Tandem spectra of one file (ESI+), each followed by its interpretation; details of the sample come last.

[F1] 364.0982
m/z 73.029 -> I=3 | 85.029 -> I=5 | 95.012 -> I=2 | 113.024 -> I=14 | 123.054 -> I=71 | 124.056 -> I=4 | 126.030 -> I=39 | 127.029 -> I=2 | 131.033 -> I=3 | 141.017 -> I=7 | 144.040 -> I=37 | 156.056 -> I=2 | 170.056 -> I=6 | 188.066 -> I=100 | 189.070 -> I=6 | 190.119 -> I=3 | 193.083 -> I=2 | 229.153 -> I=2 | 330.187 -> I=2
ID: Likely formula C12H17N3O10 ([M+H]+, ion C12H18N3O10+). Confidence 0.96. Retention 0.7 min.
Assigned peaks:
  85.029: C4H5O2+
  113.024: C5H5O3+
  123.054: C6H7N2O+
  126.030: C4H4N3O2+
  141.017: C6H5O4+
  144.040: C4H6N3O3+
  170.056: C6H8N3O3+ (C6H10O7 lost)
  188.066: C6H10N3O4+ (C6H8O6 lost)
Chance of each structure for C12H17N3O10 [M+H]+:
  O=C(O)C1OC(OCCn2c([N+](=O)[O-])cnc2CO)C(O)C(O)C1O, p=48%
  O=C(O)C1OC(OCc2ncc([N+](=O)[O-])n2CCO)C(O)C(O)C1O (in silico), p=8%
  something else, p=44%

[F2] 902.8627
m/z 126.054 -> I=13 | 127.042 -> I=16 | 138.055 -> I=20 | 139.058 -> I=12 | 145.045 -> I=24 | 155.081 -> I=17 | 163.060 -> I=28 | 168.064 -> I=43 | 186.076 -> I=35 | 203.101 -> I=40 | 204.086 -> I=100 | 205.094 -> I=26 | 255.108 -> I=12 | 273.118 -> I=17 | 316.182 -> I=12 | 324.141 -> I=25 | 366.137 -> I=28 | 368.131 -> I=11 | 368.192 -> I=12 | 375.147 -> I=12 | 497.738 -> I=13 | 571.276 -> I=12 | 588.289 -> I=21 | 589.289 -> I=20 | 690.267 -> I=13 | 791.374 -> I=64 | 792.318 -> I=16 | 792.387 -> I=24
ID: Unknown. Retention 1.5 min.

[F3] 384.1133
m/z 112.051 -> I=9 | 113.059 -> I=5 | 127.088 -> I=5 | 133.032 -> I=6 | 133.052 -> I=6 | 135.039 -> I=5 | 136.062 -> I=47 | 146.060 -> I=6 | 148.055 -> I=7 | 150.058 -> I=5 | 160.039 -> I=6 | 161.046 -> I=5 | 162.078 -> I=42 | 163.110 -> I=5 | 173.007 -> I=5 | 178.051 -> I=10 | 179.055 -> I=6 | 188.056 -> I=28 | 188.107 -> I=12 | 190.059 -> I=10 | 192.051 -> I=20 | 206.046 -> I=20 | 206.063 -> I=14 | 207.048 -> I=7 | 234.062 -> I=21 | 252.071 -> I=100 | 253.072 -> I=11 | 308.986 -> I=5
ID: Level 3: C14H17N5O8 | [M+H]+ | S-N6-succinyladenosine or isomer | O=C(O)CC(Nc1ncnc2c1ncn2C1OC(CO)C(O)C1O)C(=O)O. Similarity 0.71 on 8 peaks. Retention 1.0 min.
Assigned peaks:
  136.062: C5H6N5+
  162.078: C9H10N2O+•
  192.051: C7H6N5O2+ (C7H12O6 lost)
  234.062: C9H8N5O3+ (C5H10O5 lost)

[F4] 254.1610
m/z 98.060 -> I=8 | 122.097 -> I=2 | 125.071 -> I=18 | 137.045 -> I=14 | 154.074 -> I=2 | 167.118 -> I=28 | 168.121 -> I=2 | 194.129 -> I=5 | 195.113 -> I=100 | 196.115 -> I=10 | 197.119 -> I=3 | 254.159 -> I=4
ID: The ion is C11H20N5O2+. Confidence 1.00. Retention 0.6 min.
Assigned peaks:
  98.060: C5H8NO+ (C6H12N4O lost)
  125.071: C6H9N2O+ (C5H11N3O lost)
  137.045: C5H5N4O+ (C6H15NO lost)
  167.118: C9H15N2O+ (C2H5N3O lost)
  194.129: C10H16N3O+ (CH4N2O lost)
  195.113: C10H15N2O2+ (CH5N3 lost)
  254.159: C11H20N5O2+ (precursor)

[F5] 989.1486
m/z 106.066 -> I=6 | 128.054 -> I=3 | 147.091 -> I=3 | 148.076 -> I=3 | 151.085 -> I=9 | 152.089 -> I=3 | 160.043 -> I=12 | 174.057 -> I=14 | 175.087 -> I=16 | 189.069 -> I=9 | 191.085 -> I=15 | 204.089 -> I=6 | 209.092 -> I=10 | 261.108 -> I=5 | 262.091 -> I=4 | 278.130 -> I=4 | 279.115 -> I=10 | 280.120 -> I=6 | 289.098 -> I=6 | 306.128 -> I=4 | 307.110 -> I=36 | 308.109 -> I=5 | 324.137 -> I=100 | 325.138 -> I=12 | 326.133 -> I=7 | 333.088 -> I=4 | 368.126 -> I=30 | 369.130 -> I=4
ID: Not annotated. Retention 1.5 min.

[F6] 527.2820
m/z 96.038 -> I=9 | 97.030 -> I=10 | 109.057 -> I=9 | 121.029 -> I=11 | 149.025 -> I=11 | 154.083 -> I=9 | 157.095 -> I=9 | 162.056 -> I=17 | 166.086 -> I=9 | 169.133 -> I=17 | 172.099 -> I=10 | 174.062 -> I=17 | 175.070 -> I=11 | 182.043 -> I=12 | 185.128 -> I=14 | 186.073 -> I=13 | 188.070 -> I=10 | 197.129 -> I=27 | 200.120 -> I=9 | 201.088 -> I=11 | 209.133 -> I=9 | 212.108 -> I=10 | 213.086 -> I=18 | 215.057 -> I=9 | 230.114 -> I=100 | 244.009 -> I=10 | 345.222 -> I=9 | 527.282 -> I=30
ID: Not annotated. Retention 1.3 min.

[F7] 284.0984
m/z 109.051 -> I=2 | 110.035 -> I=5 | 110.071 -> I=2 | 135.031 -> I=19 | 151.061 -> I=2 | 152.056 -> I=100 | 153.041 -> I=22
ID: Likely formula C10H13N5O5 ([M+H]+, ion C10H14N5O5+). Confidence 1.00. Retention 0.6 min.
Assigned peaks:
  110.035: C4H4N3O+ (C6H10N2O4 lost)
  135.031: C5H3N4O+ (C5H11NO4 lost)
  152.056: C5H6N5O+ (C5H8O4 lost)
  153.041: C5H5N4O2+ (C5H9NO3 lost)
Chance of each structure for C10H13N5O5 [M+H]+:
  Guanosine, Nc1nc2c(ncn2C2OC(CO)C(O)C2O)c(=O)[nH]1, p=43%
  something else, p=57%

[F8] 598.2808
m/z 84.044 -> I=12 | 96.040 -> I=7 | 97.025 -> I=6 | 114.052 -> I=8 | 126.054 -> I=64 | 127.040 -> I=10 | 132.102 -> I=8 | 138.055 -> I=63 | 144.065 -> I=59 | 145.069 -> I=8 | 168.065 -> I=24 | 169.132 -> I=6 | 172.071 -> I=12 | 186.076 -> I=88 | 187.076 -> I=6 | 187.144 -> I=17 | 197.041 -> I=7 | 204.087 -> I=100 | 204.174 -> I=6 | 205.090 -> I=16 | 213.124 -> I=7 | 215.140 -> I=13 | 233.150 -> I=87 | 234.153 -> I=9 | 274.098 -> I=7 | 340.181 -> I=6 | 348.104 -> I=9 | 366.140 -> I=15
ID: Likely formula C24H43N3O14 ([M+H]+, ion C24H44N3O14+). Likely class: Organooxygen compounds. Confidence 0.97. Retention 0.8 min.
Assigned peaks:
  84.044: C4H6NO+
  126.054: C6H8NO2+
  132.102: C6H14NO2+
  138.055: C7H8NO2+
  144.065: C6H10NO3+
  168.065: C8H10NO3+
  169.132: C9H17N2O+
  172.071: C6H10N3O3+
  186.076: C8H12NO4+
  187.076: C12H11O2+
  187.144: C9H19N2O2+
  197.041: C4H9N2O7+
  204.087: C8H14NO5+
  204.174: C14H22N+
  213.124: C10H17N2O3+
  215.140: C10H19N2O3+
  233.150: C10H21N2O4+
  274.098: C17H12N3O+
  348.104: C12H18N3O9+
  366.140: C14H24NO10+
Chance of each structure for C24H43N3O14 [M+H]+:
  CCC(C)C(NC(=O)C(N)C(C)OC1OC(CO)C(O)C(OC2OC(CO)C(O)C(O)C2O)C1NC(C)=O)C(=O)O (in silico), p=8%
  CC(=O)NC1C(OC(C)C(N)C(=O)NC(CC(C)C)C(=O)O)OC(CO)C(O)C1OC1OC(CO)C(O)C(O)C1O (in silico), p=4%
  something else, p=88%

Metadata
Species: Mus musculus
MS platform: impact
Genotype: ApoE knockout
Material: feces
Project: ApoE-Knockout Mice Hypoxia Antibiotics
Tags: Fecal, Mouse, Hypoxia
